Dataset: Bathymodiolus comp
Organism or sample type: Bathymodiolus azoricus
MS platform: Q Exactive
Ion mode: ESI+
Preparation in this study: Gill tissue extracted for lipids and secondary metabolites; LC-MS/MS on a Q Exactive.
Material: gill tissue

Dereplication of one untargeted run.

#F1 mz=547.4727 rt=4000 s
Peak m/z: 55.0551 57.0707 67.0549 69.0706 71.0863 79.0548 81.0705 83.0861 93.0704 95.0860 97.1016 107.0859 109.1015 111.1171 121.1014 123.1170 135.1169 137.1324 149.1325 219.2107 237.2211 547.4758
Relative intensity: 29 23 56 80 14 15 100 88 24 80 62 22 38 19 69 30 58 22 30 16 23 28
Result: Ion formula C35H63O4+; adduct and structure open. Likely class: Glycerolipids.
Fragment ions: 547.4758: C35H63O4+ precursor | 237.2211: C16H29O+ | 219.2107: C16H27+ | 149.1325: C11H17+ | 137.1324: C10H17+ | 135.1169: C10H15+ | 123.1170: C9H15+ | 121.1014: C9H13+ | 111.1171: C8H15+ | 109.1015: C8H13+ | 107.0859: C8H11+ | 97.1016: C7H13+ | 95.0860: C7H11+ | 93.0704: C7H9+ | 83.0861: C6H11+ | 81.0705: C6H9+ | 79.0548: C6H7+ | 71.0863: C5H11+ | 69.0706: C5H9+ | 67.0549: C5H7+ | 57.0707: C4H9+ | 55.0551: C4H7+

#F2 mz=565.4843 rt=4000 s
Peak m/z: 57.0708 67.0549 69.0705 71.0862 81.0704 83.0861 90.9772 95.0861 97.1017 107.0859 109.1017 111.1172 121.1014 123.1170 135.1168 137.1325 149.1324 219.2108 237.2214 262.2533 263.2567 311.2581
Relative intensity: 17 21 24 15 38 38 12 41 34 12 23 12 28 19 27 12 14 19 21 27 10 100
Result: C35H65O5+; most likely C35H64O5 as [M+H]+. No structure assigned. Likely class: Glycerolipids.
Fragment ions: 311.2581: C19H35O3+ | 237.2214: C16H29O+ | 219.2108: C16H27+ | 149.1324: C11H17+ | 137.1325: C10H17+ | 135.1168: C10H15+ | 123.1170: C9H15+ | 121.1014: C9H13+ | 111.1172: C8H15+ | 109.1017: C8H13+ | 107.0859: C8H11+ | 97.1017: C7H13+ | 95.0861: C7H11+ | 83.0861: C6H11+ | 81.0704: C6H9+ | 71.0862: C5H11+ | 69.0705: C5H9+ | 67.0549: C5H7+ | 57.0708: C4H9+

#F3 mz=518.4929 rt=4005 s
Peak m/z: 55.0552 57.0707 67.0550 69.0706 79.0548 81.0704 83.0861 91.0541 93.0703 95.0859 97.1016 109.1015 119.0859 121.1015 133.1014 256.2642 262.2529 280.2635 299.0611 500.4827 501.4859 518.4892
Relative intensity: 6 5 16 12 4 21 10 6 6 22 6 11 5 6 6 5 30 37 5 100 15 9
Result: Ion formula C34H64NO2+; adduct and structure open.
Fragment ions: 518.4892: C34H64NO2+ precursor | 500.4827: C34H62NO+ | 280.2635: C18H34NO+ | 262.2529: C18H32N+ | 256.2642: C16H34NO+ | 133.1014: C10H13+ | 121.1015: C9H13+ | 119.0859: C9H11+ | 109.1015: C8H13+ | 97.1016: C7H13+ | 95.0859: C7H11+ | 93.0703: C7H9+ | 91.0541: C7H7+ | 83.0861: C6H11+ | 81.0704: C6H9+ | 79.0548: C6H7+ | 69.0706: C5H9+ | 67.0550: C5H7+ | 57.0707: C4H9+ | 55.0552: C4H7+

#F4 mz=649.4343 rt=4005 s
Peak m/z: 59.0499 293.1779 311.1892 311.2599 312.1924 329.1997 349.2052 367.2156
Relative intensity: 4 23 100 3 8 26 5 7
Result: No confident match or formula.

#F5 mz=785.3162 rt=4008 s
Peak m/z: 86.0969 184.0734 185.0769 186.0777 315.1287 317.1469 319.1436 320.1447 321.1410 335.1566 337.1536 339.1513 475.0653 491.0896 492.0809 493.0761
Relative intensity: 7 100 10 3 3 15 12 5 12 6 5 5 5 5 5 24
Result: No annotation.

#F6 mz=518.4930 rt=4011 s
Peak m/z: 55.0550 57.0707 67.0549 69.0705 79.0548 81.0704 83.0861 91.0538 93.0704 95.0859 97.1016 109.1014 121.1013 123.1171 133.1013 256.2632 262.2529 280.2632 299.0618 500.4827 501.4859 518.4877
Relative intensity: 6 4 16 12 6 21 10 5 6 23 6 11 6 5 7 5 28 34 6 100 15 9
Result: C34H64NO2+; most likely C34H65NO3 as [M+H-H2O]+. No structure assigned.
Fragment ions: 500.4827: C34H62NO+ | 262.2529: C18H32N+ | 133.1013: C10H13+ | 123.1171: C9H15+ | 121.1013: C9H13+ | 109.1014: C8H13+ | 97.1016: C7H13+ | 95.0859: C7H11+ | 93.0704: C7H9+ | 91.0538: C7H7+ | 83.0861: C6H11+ | 81.0704: C6H9+ | 79.0548: C6H7+ | 69.0705: C5H9+ | 67.0549: C5H7+ | 57.0707: C4H9+ | 55.0550: C4H7+

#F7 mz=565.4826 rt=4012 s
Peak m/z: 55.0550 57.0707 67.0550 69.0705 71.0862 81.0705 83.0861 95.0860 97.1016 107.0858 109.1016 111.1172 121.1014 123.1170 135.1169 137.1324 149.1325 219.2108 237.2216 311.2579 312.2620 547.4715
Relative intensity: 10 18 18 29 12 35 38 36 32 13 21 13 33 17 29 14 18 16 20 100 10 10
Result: Ion formula C35H65O5+; adduct and structure open. Likely class: Glycerolipids.
Fragment ions: 311.2579: C19H35O3+ | 237.2216: C16H29O+ | 219.2108: C16H27+ | 149.1325: C11H17+ | 137.1324: C10H17+ | 135.1169: C10H15+ | 123.1170: C9H15+ | 121.1014: C9H13+ | 111.1172: C8H15+ | 109.1016: C8H13+ | 107.0858: C8H11+ | 97.1016: C7H13+ | 95.0860: C7H11+ | 83.0861: C6H11+ | 81.0705: C6H9+ | 71.0862: C5H11+ | 69.0705: C5H9+ | 67.0550: C5H7+ | 57.0707: C4H9+ | 55.0550: C4H7+

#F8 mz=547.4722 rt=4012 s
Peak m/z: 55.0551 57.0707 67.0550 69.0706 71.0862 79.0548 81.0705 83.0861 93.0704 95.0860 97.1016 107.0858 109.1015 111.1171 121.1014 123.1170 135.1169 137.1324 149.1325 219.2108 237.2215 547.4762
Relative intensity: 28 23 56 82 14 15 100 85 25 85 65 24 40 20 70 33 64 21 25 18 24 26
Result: Ion formula C35H63O4+; adduct and structure open. Likely class: Glycerolipids.
Fragment ions: 547.4762: C35H63O4+ precursor | 237.2215: C16H29O+ | 219.2108: C16H27+ | 149.1325: C11H17+ | 137.1324: C10H17+ | 135.1169: C10H15+ | 123.1170: C9H15+ | 121.1014: C9H13+ | 111.1171: C8H15+ | 109.1015: C8H13+ | 107.0858: C8H11+ | 97.1016: C7H13+ | 95.0860: C7H11+ | 93.0704: C7H9+ | 83.0861: C6H11+ | 81.0705: C6H9+ | 79.0548: C6H7+ | 71.0862: C5H11+ | 69.0706: C5H9+ | 67.0550: C5H7+ | 57.0707: C4H9+ | 55.0551: C4H7+

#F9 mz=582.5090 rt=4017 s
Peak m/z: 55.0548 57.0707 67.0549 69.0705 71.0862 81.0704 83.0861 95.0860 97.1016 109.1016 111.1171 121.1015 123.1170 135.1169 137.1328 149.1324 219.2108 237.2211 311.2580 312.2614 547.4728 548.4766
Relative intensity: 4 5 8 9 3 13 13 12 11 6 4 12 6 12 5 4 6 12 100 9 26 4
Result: Head-group and chain ions give diacylglycerol: DG 16:1_16:1, C35H64O5, [M+NH4]+. Double-bond positions are not determined.
Fragment ions: 547.4728: C35H63O4+ | 311.2580: C19H35O3+ | 237.2211: C16H29O+ | 219.2108: C16H27+ | 149.1324: C11H17+ | 137.1328: C10H17+ | 135.1169: C10H15+ | 123.1170: C9H15+ | 121.1015: C9H13+ | 109.1016: C8H13+ | 97.1016: C7H13+ | 95.0860: C7H11+ | 83.0861: C6H11+ | 81.0704: C6H9+ | 69.0705: C5H9+ | 67.0549: C5H7+ | 57.0707: C4H9+

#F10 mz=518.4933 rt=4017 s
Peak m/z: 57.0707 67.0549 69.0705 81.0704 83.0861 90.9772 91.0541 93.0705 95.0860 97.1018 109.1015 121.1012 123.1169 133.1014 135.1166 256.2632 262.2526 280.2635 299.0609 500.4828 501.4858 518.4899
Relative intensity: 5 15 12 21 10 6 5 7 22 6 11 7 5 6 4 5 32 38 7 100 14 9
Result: C34H64NO2+; most likely C34H65NO3 as [M+H-H2O]+. No structure assigned.
Fragment ions: 518.4899: C34H64NO2+ precursor | 500.4828: C34H62NO+ | 280.2635: C18H34NO+ | 135.1166: C10H15+ | 133.1014: C10H13+ | 123.1169: C9H15+ | 121.1012: C9H13+ | 109.1015: C8H13+ | 97.1018: C7H13+ | 95.0860: C7H11+ | 93.0705: C7H9+ | 91.0541: C7H7+ | 83.0861: C6H11+ | 81.0704: C6H9+ | 69.0705: C5H9+ | 67.0549: C5H7+ | 57.0707: C4H9+

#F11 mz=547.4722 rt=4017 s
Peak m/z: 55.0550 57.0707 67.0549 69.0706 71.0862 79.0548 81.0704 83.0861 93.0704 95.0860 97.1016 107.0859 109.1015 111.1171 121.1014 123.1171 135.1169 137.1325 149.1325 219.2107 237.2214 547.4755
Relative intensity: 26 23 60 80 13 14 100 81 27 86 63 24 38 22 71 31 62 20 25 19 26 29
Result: Ion formula C35H63O4+; adduct and structure open. Likely class: Glycerolipids.
Fragment ions: 547.4755: C35H63O4+ precursor | 237.2214: C16H29O+ | 219.2107: C16H27+ | 149.1325: C11H17+ | 137.1325: C10H17+ | 135.1169: C10H15+ | 123.1171: C9H15+ | 121.1014: C9H13+ | 111.1171: C8H15+ | 109.1015: C8H13+ | 107.0859: C8H11+ | 97.1016: C7H13+ | 95.0860: C7H11+ | 93.0704: C7H9+ | 83.0861: C6H11+ | 81.0704: C6H9+ | 79.0548: C6H7+ | 71.0862: C5H11+ | 69.0706: C5H9+ | 67.0549: C5H7+ | 57.0707: C4H9+ | 55.0550: C4H7+

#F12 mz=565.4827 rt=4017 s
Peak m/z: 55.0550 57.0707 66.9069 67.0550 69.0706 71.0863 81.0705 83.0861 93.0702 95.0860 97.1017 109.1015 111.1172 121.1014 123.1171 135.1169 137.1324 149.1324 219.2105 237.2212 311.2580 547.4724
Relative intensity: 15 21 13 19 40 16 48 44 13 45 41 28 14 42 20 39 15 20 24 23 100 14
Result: Ion formula C35H65O5+; adduct and structure open. Likely class: Glycerolipids.
Fragment ions: 547.4724: C35H63O4+ | 311.2580: C19H35O3+ | 237.2212: C16H29O+ | 219.2105: C16H27+ | 149.1324: C11H17+ | 137.1324: C10H17+ | 135.1169: C10H15+ | 123.1171: C9H15+ | 121.1014: C9H13+ | 111.1172: C8H15+ | 109.1015: C8H13+ | 97.1017: C7H13+ | 95.0860: C7H11+ | 93.0702: C7H9+ | 83.0861: C6H11+ | 81.0705: C6H9+ | 71.0863: C5H11+ | 69.0706: C5H9+ | 67.0550: C5H7+ | 57.0707: C4H9+ | 55.0550: C4H7+
